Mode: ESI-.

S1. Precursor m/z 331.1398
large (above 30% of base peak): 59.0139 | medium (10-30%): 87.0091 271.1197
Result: The ion is C15H23O8-. RT 16.9 min. Energy setting: 30.
Peak formulas, by exact mass: 59.0139 = C2H3O2-; 87.0091 = C3H3O3-; 271.1197 = C13H19O6- (loss of C2H4O2)

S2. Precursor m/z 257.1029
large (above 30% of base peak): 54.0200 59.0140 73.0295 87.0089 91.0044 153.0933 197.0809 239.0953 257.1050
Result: The ion is C12H17O6-. RT 16.9 min. Energy setting: 30.
Peak formulas, by exact mass: 59.0140 = C2H3O2-; 73.0295 = C3H5O2-; 87.0089 = C3H3O3-; 91.0044 = C2H3O4-; 257.1050 = precursor

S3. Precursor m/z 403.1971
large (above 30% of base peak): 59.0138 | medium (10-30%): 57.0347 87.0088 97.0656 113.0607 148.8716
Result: The ion is C19H31O9-. RT 16.9 min. Energy setting: 30.
Peak formulas, by exact mass: 57.0347 = C3H5O-; 59.0138 = C2H3O2-; 87.0088 = C3H3O3-; 97.0656 = C6H9O-; 113.0607 = C6H9O2-

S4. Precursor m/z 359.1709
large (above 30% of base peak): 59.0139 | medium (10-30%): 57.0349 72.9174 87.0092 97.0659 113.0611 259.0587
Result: The ion is C17H27O8-. RT 16.9 min. Energy setting: 30.
Peak formulas, by exact mass: 57.0349 = C3H5O-; 59.0139 = C2H3O2-; 87.0092 = C3H3O3-; 97.0659 = C6H9O-; 113.0611 = C6H9O2-

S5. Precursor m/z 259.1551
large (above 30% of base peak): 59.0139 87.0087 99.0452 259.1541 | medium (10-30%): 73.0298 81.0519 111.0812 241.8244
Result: The ion is C13H23O5-. RT 16.9 min. Energy setting: 30.
Peak formulas, by exact mass: 59.0139 = C2H3O2-; 73.0298 = C3H5O2-; 87.0087 = C3H3O3-; 99.0452 = C5H7O2-; 111.0812 = C7H11O-; 259.1541 = precursor

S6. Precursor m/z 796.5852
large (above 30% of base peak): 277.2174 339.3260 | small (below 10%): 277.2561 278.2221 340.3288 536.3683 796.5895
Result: Ion C45H83NO8P-, likely [M-H]- of C45H84NO8P; structure open. RT 16.9 min. Energy setting: 30.
Peak formulas, by exact mass: 277.2174 = C18H29O2-; 339.3260 = C22H43O2-; 796.5895 = precursor

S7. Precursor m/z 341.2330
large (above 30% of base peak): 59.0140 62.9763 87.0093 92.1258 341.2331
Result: The ion is C19H33O5-. RT 16.9 min. Energy setting: 30.
Peak formulas, by exact mass: 59.0140 = C2H3O2-; 87.0093 = C3H3O3-; 341.2331 = precursor

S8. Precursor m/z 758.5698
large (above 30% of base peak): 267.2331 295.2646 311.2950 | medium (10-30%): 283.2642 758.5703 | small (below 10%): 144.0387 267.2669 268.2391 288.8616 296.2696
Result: Ion C42H81NO8P-, likely [M-H]- of C42H82NO8P; structure open. RT 16.9 min. Energy setting: 30.
Peak formulas, by exact mass: 267.2331 = C17H31O2-; 283.2642 = C18H35O2-; 295.2646 = C19H35O2-; 311.2950 = C20H39O2-; 758.5703 = precursor

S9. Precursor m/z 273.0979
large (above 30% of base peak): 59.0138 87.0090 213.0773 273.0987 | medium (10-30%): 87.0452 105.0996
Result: The ion is C12H17O7-. RT 16.9 min. Energy setting: 30.
Peak formulas, by exact mass: 59.0138 = C2H3O2-; 87.0090 = C3H3O3-; 87.0452 = C4H7O2-; 213.0773 = C10H13O5- (loss of C2H4O2); 273.0987 = precursor

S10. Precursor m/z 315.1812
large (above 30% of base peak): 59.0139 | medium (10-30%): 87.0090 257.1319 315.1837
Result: The ion is C16H27O6-. RT 16.9 min. Energy setting: 30.
Peak formulas, by exact mass: 59.0139 = C2H3O2-; 87.0090 = C3H3O3-; 315.1837 = precursor

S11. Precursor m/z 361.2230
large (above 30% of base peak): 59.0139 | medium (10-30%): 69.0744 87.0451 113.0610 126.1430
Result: The ion is C18H33O7-. RT 16.9 min. Energy setting: 30.
Peak formulas, by exact mass: 59.0139 = C2H3O2-; 87.0451 = C4H7O2-; 113.0610 = C6H9O2-

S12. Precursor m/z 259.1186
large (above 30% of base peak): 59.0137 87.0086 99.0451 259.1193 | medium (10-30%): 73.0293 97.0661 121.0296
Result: The ion is C12H19O6-. RT 16.9 min. Energy setting: 30.
Peak formulas, by exact mass: 59.0137 = C2H3O2-; 73.0293 = C3H5O2-; 87.0086 = C3H3O3-; 97.0661 = C6H9O-; 99.0451 = C5H7O2-; 121.0296 = C7H5O2-; 259.1193 = precursor

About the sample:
Sample origin: Caenorhabditis elegans
MS platform: Thermo Orbitrap ID-X Tribrid
Sample metadata: medium: NGM plates with OP50, 51 mM NaCl; genotype: osm-8(dr170) mutant; method: negative mode lipidomics, C18; time: day 1 adult; material: whole worms (day 1 adults); chromatography: Reversed phase; Thermo Accucore Vanquish C18+ UHPLC (100 x 2.1mm, 1.5um)
Project: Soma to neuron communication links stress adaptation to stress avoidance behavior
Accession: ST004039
